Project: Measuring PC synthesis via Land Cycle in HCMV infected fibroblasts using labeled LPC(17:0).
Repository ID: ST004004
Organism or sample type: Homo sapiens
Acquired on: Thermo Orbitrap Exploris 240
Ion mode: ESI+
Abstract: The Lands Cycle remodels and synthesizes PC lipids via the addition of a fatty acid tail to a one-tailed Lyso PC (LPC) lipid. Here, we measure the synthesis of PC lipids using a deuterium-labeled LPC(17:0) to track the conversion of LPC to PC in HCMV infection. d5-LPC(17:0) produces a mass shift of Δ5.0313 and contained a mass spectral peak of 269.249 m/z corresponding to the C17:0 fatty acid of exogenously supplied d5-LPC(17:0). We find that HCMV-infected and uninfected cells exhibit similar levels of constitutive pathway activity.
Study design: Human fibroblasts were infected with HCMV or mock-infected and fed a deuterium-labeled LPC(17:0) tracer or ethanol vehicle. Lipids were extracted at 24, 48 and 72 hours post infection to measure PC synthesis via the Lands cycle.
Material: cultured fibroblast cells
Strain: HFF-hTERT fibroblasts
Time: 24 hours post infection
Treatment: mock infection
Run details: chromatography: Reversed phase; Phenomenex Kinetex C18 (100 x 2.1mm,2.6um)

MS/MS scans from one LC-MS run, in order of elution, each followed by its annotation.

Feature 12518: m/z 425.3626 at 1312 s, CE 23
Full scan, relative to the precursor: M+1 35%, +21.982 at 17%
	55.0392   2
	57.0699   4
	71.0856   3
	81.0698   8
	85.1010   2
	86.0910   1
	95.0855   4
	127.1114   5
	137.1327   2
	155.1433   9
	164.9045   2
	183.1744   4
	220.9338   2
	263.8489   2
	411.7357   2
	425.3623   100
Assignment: The ion is C26H49O4+. Possibly formed in the source.
Peak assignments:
- 425.3623 = C26H49O4+ precursor
- 183.1744 = C12H23O+
- 155.1433 = C10H19O+
- 137.1327 = C10H17+
- 127.1114 = C8H15O+
- 95.0855 = C7H11+
- 85.1010 = C6H13+
- 81.0698 = C6H9+
- 71.0856 = C5H11+
- 57.0699 = C4H9+

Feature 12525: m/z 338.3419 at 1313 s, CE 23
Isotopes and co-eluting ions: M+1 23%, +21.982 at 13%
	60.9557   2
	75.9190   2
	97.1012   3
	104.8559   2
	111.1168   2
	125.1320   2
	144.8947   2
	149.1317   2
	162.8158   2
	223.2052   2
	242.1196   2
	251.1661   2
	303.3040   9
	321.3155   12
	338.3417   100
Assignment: The ion is C22H44NO+.
Peak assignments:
- 338.3417 = C22H44NO+ precursor
- 321.3155 = C22H41O+ loss of NH3
- 303.3040 = C22H39+ loss of H2O + NH3
- 223.2052 = C15H27O+
- 149.1317 = C11H17+
- 125.1320 = C9H17+
- 111.1168 = C8H15+
- 97.1012 = C7H13+

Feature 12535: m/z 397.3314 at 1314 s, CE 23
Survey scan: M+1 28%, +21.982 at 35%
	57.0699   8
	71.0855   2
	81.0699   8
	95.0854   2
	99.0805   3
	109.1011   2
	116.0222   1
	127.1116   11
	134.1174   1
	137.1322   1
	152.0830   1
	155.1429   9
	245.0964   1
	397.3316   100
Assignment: The ion is C24H45O4+. Likely class: Fatty Acyls. Possibly formed in the source.
Peak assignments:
- 397.3316 = C24H45O4+ precursor
- 155.1429 = C10H19O+
- 152.0830 = C9H12O2+•
- 137.1322 = C10H17+
- 127.1116 = C8H15O+
- 109.1011 = C8H13+
- 99.0805 = C6H11O+
- 95.0854 = C7H11+
- 81.0699 = C6H9+
- 71.0855 = C5H11+
- 57.0699 = C4H9+

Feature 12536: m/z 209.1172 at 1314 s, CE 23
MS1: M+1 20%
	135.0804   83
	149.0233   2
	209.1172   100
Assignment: The ion is C12H17O3+.
Peak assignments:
- 209.1172 = C12H17O3+ precursor
- 135.0804 = C9H11O+ loss of C3H6O2

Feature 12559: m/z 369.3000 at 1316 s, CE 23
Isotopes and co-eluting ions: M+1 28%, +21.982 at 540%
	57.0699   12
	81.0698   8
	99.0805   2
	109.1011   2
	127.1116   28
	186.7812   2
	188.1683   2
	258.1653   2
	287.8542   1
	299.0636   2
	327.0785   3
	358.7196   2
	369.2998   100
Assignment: The ion is C22H41O4+. Likely class: Fatty Acyls. Possibly formed in the source.
Peak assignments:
- 369.2998 = C22H41O4+ precursor
- 127.1116 = C8H15O+
- 109.1011 = C8H13+
- 99.0805 = C6H11O+
- 81.0698 = C6H9+
- 57.0699 = C4H9+

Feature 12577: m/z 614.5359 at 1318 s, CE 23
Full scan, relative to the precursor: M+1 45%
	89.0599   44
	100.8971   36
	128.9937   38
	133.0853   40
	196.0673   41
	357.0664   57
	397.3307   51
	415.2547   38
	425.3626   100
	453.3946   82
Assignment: Likely formula C36H68O6 ([M+NH4]+, ion C36H72NO6+). Likely class: Glycerolipids.
Peak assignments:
- 453.3946 = C28H53O4+
- 425.3626 = C26H49O4+
- 397.3307 = C24H45O4+

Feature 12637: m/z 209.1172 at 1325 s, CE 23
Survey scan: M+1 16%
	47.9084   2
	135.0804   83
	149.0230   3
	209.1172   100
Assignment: The ion is C12H17O3+.
Peak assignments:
- 209.1172 = C12H17O3+ precursor
- 135.0804 = C9H11O+ loss of C3H6O2

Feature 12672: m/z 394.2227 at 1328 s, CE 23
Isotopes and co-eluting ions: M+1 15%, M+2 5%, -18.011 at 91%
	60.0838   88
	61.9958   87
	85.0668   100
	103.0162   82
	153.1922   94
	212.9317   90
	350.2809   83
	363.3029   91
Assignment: No confident match or formula.

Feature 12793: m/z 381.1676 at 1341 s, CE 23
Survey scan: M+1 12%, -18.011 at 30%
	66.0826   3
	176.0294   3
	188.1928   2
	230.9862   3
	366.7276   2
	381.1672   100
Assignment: Not annotated.

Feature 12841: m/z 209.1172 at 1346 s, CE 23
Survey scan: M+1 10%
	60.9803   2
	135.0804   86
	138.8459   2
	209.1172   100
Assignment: The ion is C12H17O3+.
Peak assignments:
- 209.1172 = C12H17O3+ precursor
- 135.0804 = C9H11O+ loss of C3H6O2

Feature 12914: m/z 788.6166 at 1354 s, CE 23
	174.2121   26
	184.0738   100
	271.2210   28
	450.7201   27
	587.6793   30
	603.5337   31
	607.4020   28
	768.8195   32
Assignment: PC 36:1, C44H86NO8P, [M+H]+; phosphatidylcholine by its class-specific fragments. Sum composition; the individual chains are not resolved.
Peak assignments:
- 603.5337 = C39H71O4+
- 184.0738 = C5H15NO4P+

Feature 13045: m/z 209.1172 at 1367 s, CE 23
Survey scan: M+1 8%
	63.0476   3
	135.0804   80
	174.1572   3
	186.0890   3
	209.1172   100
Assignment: The ion is C12H17O3+.
Peak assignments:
- 209.1172 = C12H17O3+ precursor
- 135.0804 = C9H11O+ loss of C3H6O2

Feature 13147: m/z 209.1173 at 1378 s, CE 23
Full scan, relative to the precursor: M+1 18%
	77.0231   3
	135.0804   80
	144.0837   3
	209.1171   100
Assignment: The ion is C12H17O3+.
Peak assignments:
- 209.1171 = C12H17O3+ precursor
- 135.0804 = C9H11O+ loss of C3H6O2

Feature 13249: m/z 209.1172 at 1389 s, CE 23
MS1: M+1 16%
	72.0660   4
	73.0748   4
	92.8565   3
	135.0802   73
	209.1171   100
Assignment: The ion is C12H17O3+.
Peak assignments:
- 209.1171 = C12H17O3+ precursor
- 135.0802 = C9H11O+ loss of C3H6O2

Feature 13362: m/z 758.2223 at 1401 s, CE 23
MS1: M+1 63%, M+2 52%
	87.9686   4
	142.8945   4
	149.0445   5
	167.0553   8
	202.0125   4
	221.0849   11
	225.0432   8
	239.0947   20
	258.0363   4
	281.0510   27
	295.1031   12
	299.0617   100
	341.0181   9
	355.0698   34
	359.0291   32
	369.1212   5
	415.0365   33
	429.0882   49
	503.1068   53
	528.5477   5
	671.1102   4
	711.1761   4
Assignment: Not annotated.

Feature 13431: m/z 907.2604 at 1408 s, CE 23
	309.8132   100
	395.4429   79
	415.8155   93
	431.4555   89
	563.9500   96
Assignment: Not annotated.

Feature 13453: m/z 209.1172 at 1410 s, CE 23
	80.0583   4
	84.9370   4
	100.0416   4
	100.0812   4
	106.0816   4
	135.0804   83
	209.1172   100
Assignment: The ion is C12H17O3+.
Peak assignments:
- 209.1172 = C12H17O3+ precursor
- 135.0804 = C9H11O+ loss of C3H6O2

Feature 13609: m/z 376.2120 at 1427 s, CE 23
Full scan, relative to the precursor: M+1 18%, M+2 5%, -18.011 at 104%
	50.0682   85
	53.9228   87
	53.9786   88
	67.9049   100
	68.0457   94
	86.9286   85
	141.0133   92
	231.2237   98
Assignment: No annotation.

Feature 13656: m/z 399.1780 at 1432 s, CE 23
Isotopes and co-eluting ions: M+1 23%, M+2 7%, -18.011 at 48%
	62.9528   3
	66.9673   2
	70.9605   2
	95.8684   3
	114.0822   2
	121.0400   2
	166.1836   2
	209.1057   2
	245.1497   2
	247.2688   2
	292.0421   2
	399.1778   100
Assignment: Unknown.

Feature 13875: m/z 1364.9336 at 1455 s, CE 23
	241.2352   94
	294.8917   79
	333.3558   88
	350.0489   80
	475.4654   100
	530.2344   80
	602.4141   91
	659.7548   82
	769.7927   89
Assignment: Not annotated.

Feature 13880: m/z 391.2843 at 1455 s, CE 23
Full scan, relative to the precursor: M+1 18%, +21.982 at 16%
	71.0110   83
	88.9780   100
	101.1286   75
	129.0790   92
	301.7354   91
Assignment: Unknown.

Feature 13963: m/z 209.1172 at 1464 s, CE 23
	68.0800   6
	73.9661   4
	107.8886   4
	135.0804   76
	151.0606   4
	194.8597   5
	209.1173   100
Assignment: The ion is C12H17O3+.
Peak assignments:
- 209.1173 = C12H17O3+ precursor
- 135.0804 = C9H11O+ loss of C3H6O2
